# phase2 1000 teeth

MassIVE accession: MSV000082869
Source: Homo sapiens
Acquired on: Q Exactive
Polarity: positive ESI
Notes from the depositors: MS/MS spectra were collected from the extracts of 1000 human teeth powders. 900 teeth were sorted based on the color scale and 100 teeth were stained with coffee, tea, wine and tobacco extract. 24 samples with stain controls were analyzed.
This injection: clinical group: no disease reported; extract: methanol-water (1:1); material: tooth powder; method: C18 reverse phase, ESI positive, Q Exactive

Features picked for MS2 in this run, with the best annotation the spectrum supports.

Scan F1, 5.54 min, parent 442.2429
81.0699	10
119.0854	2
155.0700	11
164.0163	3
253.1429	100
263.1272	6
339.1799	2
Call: Fragment formulas: 263.1272 C15H19O4+, 253.1429 C14H21O4+, 155.0700 C8H11O3+, 81.0699 C6H9+. C22H36NO8+; most likely C22H32O8 as [M+NH4]+. No structure assigned. Class: Carboxylic acids and derivatives.

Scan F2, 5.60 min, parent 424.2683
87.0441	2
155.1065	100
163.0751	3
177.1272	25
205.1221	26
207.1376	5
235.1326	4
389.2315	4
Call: Assigned ions: 207.1376 C13H19O2+, 205.1221 C13H17O2+, 177.1272 C12H17O+, 155.1065 C9H15O2+. The ion is C23H38NO6+.

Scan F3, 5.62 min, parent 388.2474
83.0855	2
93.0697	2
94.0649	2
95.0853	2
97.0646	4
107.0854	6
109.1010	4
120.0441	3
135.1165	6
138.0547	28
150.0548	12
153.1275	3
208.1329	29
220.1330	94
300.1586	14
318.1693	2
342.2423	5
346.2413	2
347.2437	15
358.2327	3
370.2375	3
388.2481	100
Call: Peaks explained: 300.1586 C18H22NO3+, 220.1330 C13H18NO2+, 208.1329 C12H18NO2+, 138.0547 C7H8NO2+. The ion is C23H34NO4+.

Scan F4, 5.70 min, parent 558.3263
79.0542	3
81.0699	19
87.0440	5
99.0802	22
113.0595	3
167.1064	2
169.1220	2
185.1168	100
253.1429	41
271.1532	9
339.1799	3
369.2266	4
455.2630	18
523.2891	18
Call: Assigned ions: 253.1429 C14H21O4+, 185.1168 C10H17O3+. C28H48NO10+; most likely C28H44O10 as [M+NH4]+. No structure assigned. Class: Carboxylic acids and derivatives.

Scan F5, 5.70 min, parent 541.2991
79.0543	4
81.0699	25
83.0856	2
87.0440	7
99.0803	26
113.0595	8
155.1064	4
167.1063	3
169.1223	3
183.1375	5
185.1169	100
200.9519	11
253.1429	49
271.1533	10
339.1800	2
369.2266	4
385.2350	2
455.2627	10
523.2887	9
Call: Fragment formulas: 253.1429 C14H21O4+, 185.1169 C10H17O3+. The ion is C28H45O10+. Class: Carboxylic acids and derivatives.

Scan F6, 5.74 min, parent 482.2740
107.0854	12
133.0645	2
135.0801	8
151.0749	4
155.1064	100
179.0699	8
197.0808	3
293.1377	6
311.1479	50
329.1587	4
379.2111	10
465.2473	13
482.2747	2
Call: Fragments: 465.2473 C25H37O8+, 379.2111 C21H31O6+, 311.1479 C16H23O6+, 179.0699 C10H11O3+, 155.1064 C9H15O2+, 107.0854 C8H11+. Formula only (level 4): C25H36O8, [M+NH4]+.

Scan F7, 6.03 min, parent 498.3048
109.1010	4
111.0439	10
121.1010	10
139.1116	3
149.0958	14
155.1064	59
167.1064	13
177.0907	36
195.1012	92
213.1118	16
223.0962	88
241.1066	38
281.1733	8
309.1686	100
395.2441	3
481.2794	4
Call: Fragments: 309.1686 C17H25O5+, 195.1012 C11H15O3+. Tentative composition C26H44NO8+.

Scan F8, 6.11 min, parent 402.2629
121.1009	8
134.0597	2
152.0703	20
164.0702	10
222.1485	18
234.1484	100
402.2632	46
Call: Main product ions: 234.1484 C14H20NO2+, 152.0703 C8H10NO2+. The ion is C24H36NO4+.

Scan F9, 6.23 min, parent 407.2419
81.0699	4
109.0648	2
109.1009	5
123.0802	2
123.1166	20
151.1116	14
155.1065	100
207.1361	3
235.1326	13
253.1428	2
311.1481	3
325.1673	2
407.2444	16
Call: Main product ions: 155.1065 C9H15O2+, 123.1166 C9H15+. The ion is C23H35O6+.

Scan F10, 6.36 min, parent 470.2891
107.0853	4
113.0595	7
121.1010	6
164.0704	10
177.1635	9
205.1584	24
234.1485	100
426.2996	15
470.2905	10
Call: Tentative composition C28H40NO5+.

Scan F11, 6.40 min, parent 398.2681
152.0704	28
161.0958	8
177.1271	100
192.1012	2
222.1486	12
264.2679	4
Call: Peaks explained: 222.1486 C13H20NO2+, 177.1271 C12H17O+, 152.0704 C8H10NO2+. C25H36NO3+; most likely C25H35NO3 as [M+H]+. No structure assigned. Class: Benzene and substituted derivatives.

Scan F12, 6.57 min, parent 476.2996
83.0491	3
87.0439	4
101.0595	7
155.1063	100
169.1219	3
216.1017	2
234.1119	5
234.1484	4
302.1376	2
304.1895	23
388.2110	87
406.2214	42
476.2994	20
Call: Main product ions: 406.2214 C22H32NO6+, 388.2110 C22H30NO5+, 304.1895 C18H26NO3+, 234.1119 C13H16NO3+, 155.1063 C9H15O2+, 101.0595 C5H9O2+. The ion is C27H42NO6+. Class: Benzene and substituted derivatives.

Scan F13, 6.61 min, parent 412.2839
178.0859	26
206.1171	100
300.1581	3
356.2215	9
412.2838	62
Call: Fragments: 356.2215 C22H30NO3+, 206.1171 C12H16NO2+, 178.0859 C10H12NO2+. C26H38NO3+; most likely C26H37NO3 as [M+H]+. No structure assigned. Class: Benzene and substituted derivatives.

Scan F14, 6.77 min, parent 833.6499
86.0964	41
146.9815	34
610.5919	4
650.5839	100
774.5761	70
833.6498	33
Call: Fragment formulas: 774.5761 C44H82NNaO6P+, 610.5919 C42H76NO+, 146.9815 C2H5NaO4P+, 86.0964 C5H12N+. C47H91N2NaO6P+; most likely C47H91N2O6P as [M+Na]+. No structure assigned. Class: Sphingolipids.

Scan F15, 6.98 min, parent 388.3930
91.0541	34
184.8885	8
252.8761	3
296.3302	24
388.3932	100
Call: Main product ions: 296.3302 C20H42N+, 91.0541 C7H7+. N-Benzyldimethylstearyl ammonium, CCCCCCCCCCCCCCCCCC[N+](C)(C)Cc1ccccc1 or a close isomer (C27H50N, [M]+). Class: Benzene and substituted derivatives.
Chance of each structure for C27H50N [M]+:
  N-Benzyldimethylstearyl ammonium, CCCCCCCCCCCCCCCCCC[N+](C)(C)Cc1ccccc1 0.94
  none of these 0.06

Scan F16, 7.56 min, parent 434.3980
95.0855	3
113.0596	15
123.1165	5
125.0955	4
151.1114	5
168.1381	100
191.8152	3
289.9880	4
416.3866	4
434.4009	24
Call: Main product ions: 168.1381 C10H18NO+, 151.1114 C10H15O+, 123.1165 C9H15+, 113.0596 C6H9O2+. The ion is C28H52NO2+.
Chance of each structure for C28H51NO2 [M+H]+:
  CCCCCCCCCCCCCCCCCC(=O)NC1C(=O)C2(C)CCC1C2(C)C (in silico) 0.11
  none of these 0.89

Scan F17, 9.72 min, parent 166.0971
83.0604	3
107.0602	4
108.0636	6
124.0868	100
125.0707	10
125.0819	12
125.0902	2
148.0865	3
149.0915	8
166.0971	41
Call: C8H12N3O+; most likely C8H11N3O as [M+H]+. No structure assigned. Class: Organonitrogen compounds.
Chance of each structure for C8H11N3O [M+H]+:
  N-(4,6-dimethylpyrimidin-2-yl)acetamide, CC(=O)Nc1nc(C)cc(C)n1 0.05
  N-(2,5-dimethylpyrimidin-4-yl)acetamide, CC(=O)Nc1nc(C)ncc1C (in silico) 0.05
  none of these 0.90
